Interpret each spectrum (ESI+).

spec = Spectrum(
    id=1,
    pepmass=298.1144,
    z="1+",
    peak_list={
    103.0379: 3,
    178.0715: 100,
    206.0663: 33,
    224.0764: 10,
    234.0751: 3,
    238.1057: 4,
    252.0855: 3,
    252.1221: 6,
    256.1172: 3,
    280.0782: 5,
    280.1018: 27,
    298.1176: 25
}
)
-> Composition C11H16N5O5+; not identified further. tR 71 s.
Annotated peaks: 178.0715 = C7H8N5O+ (C4H8O4 lost); 206.0663 = C8H8N5O2+ (C3H8O3 lost); 224.0764 = C8H10N5O3+ (C3H6O2 lost); 280.1018 = C11H14N5O4+ (H2O lost)

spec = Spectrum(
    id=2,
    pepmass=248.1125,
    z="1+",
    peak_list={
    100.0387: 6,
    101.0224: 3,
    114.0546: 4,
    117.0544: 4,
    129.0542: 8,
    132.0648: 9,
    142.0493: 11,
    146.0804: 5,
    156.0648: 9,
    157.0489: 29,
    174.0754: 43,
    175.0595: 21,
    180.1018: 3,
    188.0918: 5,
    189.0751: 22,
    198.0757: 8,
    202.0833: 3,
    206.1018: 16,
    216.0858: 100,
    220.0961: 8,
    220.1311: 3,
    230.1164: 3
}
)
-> Likely formula C10H17NO6 ([M+H]+, ion C10H18NO6+). tR 104 s.
Annotated peaks: 100.0387 = C4H6NO2+ (C6H12O4 lost); 114.0546 = C5H8NO2+ (C5H10O4 lost); 129.0542 = C6H9O3+ (C4H9NO3 lost); 132.0648 = C5H10NO3+ (C5H8O3 lost); 142.0493 = C6H8NO3+ (C4H10O3 lost); 146.0804 = C6H12NO3+ (C4H6O3 lost); 156.0648 = C7H10NO3+ (C3H8O3 lost); 157.0489 = C7H9O4+ (C3H9NO2 lost); 174.0754 = C7H12NO4+ (C3H6O2 lost); 175.0595 = C7H11O5+ (C3H7NO lost); 188.0918 = C8H14NO4+ (C2H4O2 lost); 189.0751 = C8H13O5+ (C2H5NO lost); 198.0757 = C9H12NO4+ (CH6O2 lost); 206.1018 = C8H16NO5+ (C2H2O lost); 216.0858 = C9H14NO5+ (CH4O lost)

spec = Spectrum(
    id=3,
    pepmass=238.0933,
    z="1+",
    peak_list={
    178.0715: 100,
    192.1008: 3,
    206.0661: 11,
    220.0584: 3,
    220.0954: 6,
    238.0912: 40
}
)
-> Ion formula probably C9H12N5O3+. tR 115 s.
Annotated peaks: 178.0715 = C7H8N5O+ (C2H4O2 lost); 206.0661 = C8H8N5O2+ (CH4O lost); 238.0912 = C9H12N5O3+ precursor
Chance of each structure for C9H11N5O3 [M+H]+: COC(=O)C(C)Nc1nc2nc[nH]c2c(=O)[nH]1 (in silico), p=0.14; something else, p=0.86

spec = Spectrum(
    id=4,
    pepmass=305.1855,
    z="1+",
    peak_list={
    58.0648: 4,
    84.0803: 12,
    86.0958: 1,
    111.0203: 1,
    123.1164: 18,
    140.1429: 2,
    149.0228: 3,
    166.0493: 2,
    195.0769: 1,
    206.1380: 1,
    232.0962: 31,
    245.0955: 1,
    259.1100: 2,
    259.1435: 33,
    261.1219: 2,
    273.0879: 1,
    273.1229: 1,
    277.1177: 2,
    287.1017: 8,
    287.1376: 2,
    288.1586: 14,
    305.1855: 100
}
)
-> Likely formula C17H24N2O3 ([M+H]+, ion C17H25N2O3+). tR 141 s.
Annotated peaks: 58.0648 = C3H8N+; 84.0803 = C5H10N+; 86.0958 = C5H12N+; 123.1164 = C9H15+ (C8H10N2O3 lost); 140.1429 = C9H18N+ (C8H7NO3 lost); 149.0228 = C8H5O3+ (C9H20N2 lost); 166.0493 = C8H8NO3+ (C9H17N lost); 232.0962 = C13H14NO3+ (C4H11N lost); 259.1435 = C15H19N2O2+ (C2H6O lost); 261.1219 = C14H17N2O3+ (C3H8 lost); 288.1586 = C17H22NO3+ (NH3 lost); 305.1855 = C17H25N2O3+ precursor
Chance of each structure for C17H24N2O3 [M+H]+: CC1(C)CC(NC(=O)c2ccc3c(c2)OCO3)CC(C)(C)N1, p=0.07; CC1(C)CC(NC(=O)c2ccccc2C(=O)O)CC(C)(C)N1, p=0.04; something else, p=0.89

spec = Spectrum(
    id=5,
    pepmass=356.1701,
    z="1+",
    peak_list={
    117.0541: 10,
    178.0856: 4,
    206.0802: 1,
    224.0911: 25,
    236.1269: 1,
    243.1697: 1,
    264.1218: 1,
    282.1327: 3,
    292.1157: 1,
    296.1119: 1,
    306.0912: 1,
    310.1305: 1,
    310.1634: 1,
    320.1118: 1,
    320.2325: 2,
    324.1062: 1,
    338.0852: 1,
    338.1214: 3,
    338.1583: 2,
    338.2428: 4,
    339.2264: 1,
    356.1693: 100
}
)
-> Likely formula C17H25NO7 ([M+H]+, ion C17H26NO7+). tR 166 s.
Annotated peaks: 117.0541 = C5H9O3+; 178.0856 = C10H12NO2+ (C7H14O5 lost); 224.0911 = C11H14NO4+ (C6H12O3 lost); 282.1327 = C14H20NO5+ (C3H6O2 lost); 310.1634 = C16H24NO5+ (CH2O2 lost); 338.1583 = C17H24NO6+ (H2O lost); 356.1693 = C17H26NO7+ precursor

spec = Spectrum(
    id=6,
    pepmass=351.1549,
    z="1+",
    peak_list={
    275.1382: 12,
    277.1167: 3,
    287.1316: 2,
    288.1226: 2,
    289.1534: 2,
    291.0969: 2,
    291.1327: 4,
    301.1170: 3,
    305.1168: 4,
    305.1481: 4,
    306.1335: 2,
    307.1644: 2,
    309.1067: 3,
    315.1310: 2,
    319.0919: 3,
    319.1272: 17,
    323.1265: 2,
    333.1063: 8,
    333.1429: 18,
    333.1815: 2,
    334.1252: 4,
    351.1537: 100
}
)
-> Ion formula probably C17H23N2O6+. tR 174 s.
Annotated peaks: 275.1382 = C15H19N2O3+ (C2H4O3 lost); 277.1167 = C14H17N2O4+ (C3H6O2 lost); 288.1226 = C16H18NO4+ (CH5NO2 lost); 289.1534 = C16H21N2O3+ (CH2O3 lost); 291.0969 = C14H15N2O5+ (C3H8O lost); 291.1327 = C15H19N2O4+ (C2H4O2 lost); 301.1170 = C16H17N2O4+ (CH6O2 lost); 305.1481 = C16H21N2O4+ (CH2O2 lost); 307.1644 = C16H23N2O4+ (CO2 lost); 309.1067 = C14H17N2O6+ (C3H6 lost); 319.1272 = C16H19N2O5+ (CH4O lost); 333.1429 = C17H21N2O5+ (H2O lost); 351.1537 = C17H23N2O6+ precursor

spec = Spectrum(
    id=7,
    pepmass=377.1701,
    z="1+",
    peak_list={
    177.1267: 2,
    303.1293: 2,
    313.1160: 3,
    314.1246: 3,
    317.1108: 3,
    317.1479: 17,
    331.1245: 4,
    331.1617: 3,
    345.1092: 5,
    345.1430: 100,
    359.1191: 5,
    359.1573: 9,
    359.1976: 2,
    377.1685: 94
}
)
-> Likely formula C19H24N2O6 ([M+H]+, ion C19H25N2O6+). tR 210 s.
Annotated peaks: 317.1479 = C17H21N2O4+ (C2H4O2 lost); 345.1430 = C18H21N2O5+ (CH4O lost); 377.1685 = C19H25N2O6+ precursor

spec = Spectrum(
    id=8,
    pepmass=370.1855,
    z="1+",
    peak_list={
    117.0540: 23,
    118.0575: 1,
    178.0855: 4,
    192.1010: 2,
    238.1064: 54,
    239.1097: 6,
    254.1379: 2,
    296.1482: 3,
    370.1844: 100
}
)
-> Ion formula probably C18H28NO7+. tR 212 s.
Annotated peaks: 117.0540 = C5H9O3+; 178.0855 = C10H12NO2+ (C8H16O5 lost); 192.1010 = C11H14NO2+ (C7H14O5 lost); 238.1064 = C12H16NO4+ (C6H12O3 lost); 296.1482 = C15H22NO5+ (C3H6O2 lost); 370.1844 = C18H28NO7+ precursor

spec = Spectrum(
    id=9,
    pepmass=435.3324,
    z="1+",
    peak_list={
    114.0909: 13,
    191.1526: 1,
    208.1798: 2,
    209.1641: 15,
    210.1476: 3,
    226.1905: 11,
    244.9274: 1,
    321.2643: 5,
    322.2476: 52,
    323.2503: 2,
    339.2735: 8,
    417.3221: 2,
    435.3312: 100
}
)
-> Ion formula probably C24H43N4O3+. tR 237 s.
Annotated peaks: 114.0909 = C6H12NO+; 208.1798 = C12H22N3+; 209.1641 = C12H21N2O+; 210.1476 = C12H20NO2+; 226.1905 = C12H24N3O+; 321.2643 = C18H33N4O+ (C6H10O2 lost); 322.2476 = C18H32N3O2+ (C6H11NO lost); 339.2735 = C18H35N4O2+ (C6H8O lost); 435.3312 = C24H43N4O3+ precursor

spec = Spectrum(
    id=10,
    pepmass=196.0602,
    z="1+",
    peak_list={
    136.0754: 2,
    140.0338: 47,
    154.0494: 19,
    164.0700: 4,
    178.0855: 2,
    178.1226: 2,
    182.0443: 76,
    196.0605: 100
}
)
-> Composition C9H10NO4+; not identified further. Likely class: Pyridines and derivatives. tR 242 s.
Annotated peaks: 140.0338 = C6H6NO3+ (C3H4O lost); 154.0494 = C7H8NO3+ (C2H2O lost); 182.0443 = C8H8NO4+ (CH2 lost); 196.0605 = C9H10NO4+ precursor

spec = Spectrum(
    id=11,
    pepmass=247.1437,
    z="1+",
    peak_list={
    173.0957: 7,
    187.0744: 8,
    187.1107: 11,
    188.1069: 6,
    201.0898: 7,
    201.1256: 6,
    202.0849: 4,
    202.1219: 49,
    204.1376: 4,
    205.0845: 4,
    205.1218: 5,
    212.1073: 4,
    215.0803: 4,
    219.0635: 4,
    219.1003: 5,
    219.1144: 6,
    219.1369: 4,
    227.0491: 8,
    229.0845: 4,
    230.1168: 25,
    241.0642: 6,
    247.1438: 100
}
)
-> Composition C14H19N2O2+; not identified further. tR 264 s.
Annotated peaks: 173.0957 = C12H13O+ (C2H6N2O lost); 187.0744 = C12H11O2+ (C2H8N2 lost); 187.1107 = C13H15O+ (CH4N2O lost); 188.1069 = C12H14NO+ (C2H5NO lost); 201.0898 = C13H13O2+ (CH6N2 lost); 202.0849 = C12H12NO2+ (C2H7N lost); 202.1219 = C13H16NO+ (CH3NO lost); 204.1376 = C13H18NO+ (HNCO lost); 205.1218 = C13H17O2+ (CH2N2 lost); 230.1168 = C14H16NO2+ (NH3 lost); 247.1438 = C14H19N2O2+ precursor

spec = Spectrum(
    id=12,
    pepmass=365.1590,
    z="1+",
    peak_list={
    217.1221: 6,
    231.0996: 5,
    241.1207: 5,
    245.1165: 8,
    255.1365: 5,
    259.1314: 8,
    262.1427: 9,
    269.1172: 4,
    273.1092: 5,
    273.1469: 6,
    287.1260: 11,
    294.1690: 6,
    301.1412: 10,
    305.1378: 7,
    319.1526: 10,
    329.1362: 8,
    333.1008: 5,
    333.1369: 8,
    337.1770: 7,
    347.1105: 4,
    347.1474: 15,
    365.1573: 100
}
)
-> Likely formula C19H24O7 ([M+H]+, ion C19H25O7+). tR 311 s.
Annotated peaks: 217.1221 = C14H17O2+ (C5H8O5 lost); 231.0996 = C14H15O3+ (C5H10O4 lost); 241.1207 = C16H17O2+ (C3H8O5 lost); 245.1165 = C15H17O3+ (C4H8O4 lost); 255.1365 = C17H19O2+ (C2H6O5 lost); 259.1314 = C16H19O3+ (C3H6O4 lost); 273.1469 = C17H21O3+ (C2H4O4 lost); 287.1260 = C17H19O4+ (C2H6O3 lost); 301.1412 = C18H21O4+ (CH2O2 + H2O lost); 305.1378 = C17H21O5+ (C2H4O2 lost); 319.1526 = C18H23O5+ (CH2O2 lost); 329.1362 = C19H21O5+ (2 H2O lost); 347.1474 = C19H23O6+ (H2O lost); 365.1573 = C19H25O7+ precursor

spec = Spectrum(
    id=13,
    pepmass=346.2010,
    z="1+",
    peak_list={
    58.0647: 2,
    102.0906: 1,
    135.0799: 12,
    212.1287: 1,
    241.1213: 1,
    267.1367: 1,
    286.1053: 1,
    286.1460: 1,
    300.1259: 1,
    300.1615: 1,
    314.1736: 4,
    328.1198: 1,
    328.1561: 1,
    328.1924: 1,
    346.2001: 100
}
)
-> Composition C20H28NO4+; not identified further. tR 321 s.
Annotated peaks: 58.0647 = C3H8N+; 102.0906 = C5H12NO+; 135.0799 = C9H11O+; 241.1213 = C16H17O2+ (C4H11NO2 lost); 267.1367 = C18H19O2+ (C2H9NO2 lost); 314.1736 = C19H24NO3+ (CH4O lost); 346.2001 = C20H28NO4+ precursor

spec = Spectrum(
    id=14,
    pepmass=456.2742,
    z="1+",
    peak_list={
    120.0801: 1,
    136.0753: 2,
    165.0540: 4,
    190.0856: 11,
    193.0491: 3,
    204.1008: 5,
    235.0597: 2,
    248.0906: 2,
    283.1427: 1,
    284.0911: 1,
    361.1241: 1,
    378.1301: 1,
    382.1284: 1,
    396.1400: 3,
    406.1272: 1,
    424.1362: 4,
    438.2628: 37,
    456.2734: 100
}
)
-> Ion formula probably C27H38NO5+. tR 323 s.
Annotated peaks: 136.0753 = C8H10NO+; 165.0540 = C9H9O3+; 190.0856 = C11H12NO2+; 193.0491 = C10H9O4+; 204.1008 = C12H14NO2+; 235.0597 = C12H11O5+; 248.0906 = C13H14NO4+; 438.2628 = C27H36NO4+ (H2O lost); 456.2734 = C27H38NO5+ precursor

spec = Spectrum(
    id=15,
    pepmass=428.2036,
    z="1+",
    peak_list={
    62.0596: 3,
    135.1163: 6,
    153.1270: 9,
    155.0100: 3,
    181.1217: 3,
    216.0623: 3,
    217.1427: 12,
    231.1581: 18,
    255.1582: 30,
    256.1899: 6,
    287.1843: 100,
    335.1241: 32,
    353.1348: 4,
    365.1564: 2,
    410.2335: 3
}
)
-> Composition C17H35NO9P+; not identified further. Likely class: Glycerophospholipids. tR 336 s.
Annotated peaks: 135.1163 = C10H15+; 153.1270 = C10H17O+; 217.1427 = C11H21O4+; 231.1581 = C12H23O4+ (C5H12NO5P lost); 255.1582 = C14H23O4+ (C3H12NO5P lost); 256.1899 = C14H26NO3+ (C3H9O6P lost); 287.1843 = C15H27O5+ (C2H8NO4P lost); 335.1241 = C14H24O7P+ (C3H11NO2 lost); 353.1348 = C14H26O8P+ (C3H9NO lost)

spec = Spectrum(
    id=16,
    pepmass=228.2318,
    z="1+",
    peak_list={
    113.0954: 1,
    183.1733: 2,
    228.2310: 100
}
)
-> Composition C14H30NO+; not identified further. tR 343 s.
Annotated peaks: 113.0954 = C7H13O+ (C7H17N lost); 183.1733 = C12H23O+ (C2H7N lost); 228.2310 = C14H30NO+ precursor

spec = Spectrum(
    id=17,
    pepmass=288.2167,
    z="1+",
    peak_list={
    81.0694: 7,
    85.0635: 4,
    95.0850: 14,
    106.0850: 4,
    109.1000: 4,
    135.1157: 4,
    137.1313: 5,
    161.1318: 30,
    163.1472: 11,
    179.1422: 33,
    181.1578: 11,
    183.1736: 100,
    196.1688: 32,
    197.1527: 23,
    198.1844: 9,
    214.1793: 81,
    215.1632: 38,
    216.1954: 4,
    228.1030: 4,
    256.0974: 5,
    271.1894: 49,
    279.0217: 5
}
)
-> Composition C15H30NO4+; not identified further. tR 366 s.
Annotated peaks: 81.0694 = C6H9+; 95.0850 = C7H11+ (C8H19NO4 lost); 137.1313 = C10H17+ (C5H13NO4 lost); 161.1318 = C12H17+ (C3H13NO4 lost); 163.1472 = C12H19+ (C3H11NO4 lost); 179.1422 = C12H19O+ (C3H11NO3 lost); 181.1578 = C12H21O+ (C3H9NO3 lost); 183.1736 = C12H23O+ (C3H7NO3 lost); 196.1688 = C12H22NO+ (C3H8O3 lost); 197.1527 = C12H21O2+ (C3H9NO2 lost); 198.1844 = C12H24NO+ (C3H6O3 lost); 214.1793 = C12H24NO2+ (C3H6O2 lost); 215.1632 = C12H23O3+ (C3H7NO lost); 216.1954 = C12H26NO2+ (C3H4O2 lost); 271.1894 = C15H27O4+ (NH3 lost)

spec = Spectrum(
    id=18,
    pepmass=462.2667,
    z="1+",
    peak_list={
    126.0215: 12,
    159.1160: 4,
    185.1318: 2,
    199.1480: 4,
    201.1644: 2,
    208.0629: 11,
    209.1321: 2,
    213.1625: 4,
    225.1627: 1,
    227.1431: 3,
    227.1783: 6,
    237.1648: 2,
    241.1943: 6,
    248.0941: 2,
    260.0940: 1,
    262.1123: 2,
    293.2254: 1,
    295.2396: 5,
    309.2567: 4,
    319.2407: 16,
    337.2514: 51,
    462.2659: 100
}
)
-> Ion formula probably C26H40NO4S+. tR 373 s.
Annotated peaks: 126.0215 = C2H8NO3S+; 159.1160 = C12H15+; 199.1480 = C15H19+; 208.0629 = C7H14NO4S+; 213.1625 = C16H21+; 227.1783 = C17H23+; 241.1943 = C18H25+; 309.2567 = C23H33+ (C3H7NO4S lost); 319.2407 = C24H31+ (C2H9NO4S lost); 337.2514 = C24H33O+ (C2H7NO3S lost); 462.2659 = C26H40NO4S+ precursor

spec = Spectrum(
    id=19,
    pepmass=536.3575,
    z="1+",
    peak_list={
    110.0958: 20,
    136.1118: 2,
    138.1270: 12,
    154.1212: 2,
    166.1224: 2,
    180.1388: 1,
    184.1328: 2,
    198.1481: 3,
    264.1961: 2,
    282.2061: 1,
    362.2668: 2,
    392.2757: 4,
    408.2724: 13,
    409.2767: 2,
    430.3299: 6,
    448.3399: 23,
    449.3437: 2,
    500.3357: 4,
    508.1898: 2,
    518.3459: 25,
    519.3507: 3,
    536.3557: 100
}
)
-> Ion formula probably C30H50NO7+. tR 382 s.
Annotated peaks: 110.0958 = C7H12N+; 136.1118 = C9H14N+; 138.1270 = C9H16N+; 154.1212 = C9H16NO+; 166.1224 = C10H16NO+; 184.1328 = C10H18NO2+; 198.1481 = C11H20NO2+; 362.2668 = C22H36NO3+ (C8H14O4 lost); 408.2724 = C23H38NO5+ (C7H12O2 lost); 430.3299 = C27H44NO3+ (C3H6O4 lost); 448.3399 = C27H46NO4+ (C3H4O3 lost); 500.3357 = C30H46NO5+ (2 H2O lost); 518.3459 = C30H48NO6+ (H2O lost); 536.3557 = C30H50NO7+ precursor

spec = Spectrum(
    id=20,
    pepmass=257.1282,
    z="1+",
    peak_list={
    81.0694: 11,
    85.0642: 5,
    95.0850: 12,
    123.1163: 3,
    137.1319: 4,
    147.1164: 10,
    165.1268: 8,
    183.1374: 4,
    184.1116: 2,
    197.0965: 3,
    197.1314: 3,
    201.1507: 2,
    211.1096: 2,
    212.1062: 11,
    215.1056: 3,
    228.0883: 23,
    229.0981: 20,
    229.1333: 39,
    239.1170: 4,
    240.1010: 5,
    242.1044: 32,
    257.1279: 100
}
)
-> Composition C15H17N2O2+; not identified further. tR 386 s.
Annotated peaks: 81.0694 = C6H9+ (C9H8N2O2 lost); 85.0642 = C5H9O+ (C10H8N2O lost); 95.0850 = C7H11+ (C8H6N2O2 lost); 147.1164 = C11H15+ (C4H2N2O2 lost); 184.1116 = C13H14N+ (C2H3NO2 lost); 212.1062 = C14H14NO+ (CH3NO lost); 215.1056 = C14H15O2+ (CH2N2 lost); 228.0883 = C13H12N2O2+•; 229.1333 = C14H17N2O+ (CO lost); 239.1170 = C15H15N2O+ (H2O lost); 240.1010 = C15H14NO2+ (NH3 lost); 242.1044 = C14H14N2O2+•; 257.1279 = C15H17N2O2+ precursor

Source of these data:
Source given for the study: environmental samples
Mass spectrometer: LTQ Orbitrap Elite
Extract: PPL solid-phase extraction
Material: seawater or river water
Setting: pier ocean water
Latitude and longitude as deposited: 32.87 N, 117.26 W
Method: LC-MS/MS positive mode, LTQ Orbitrap Elite
Project: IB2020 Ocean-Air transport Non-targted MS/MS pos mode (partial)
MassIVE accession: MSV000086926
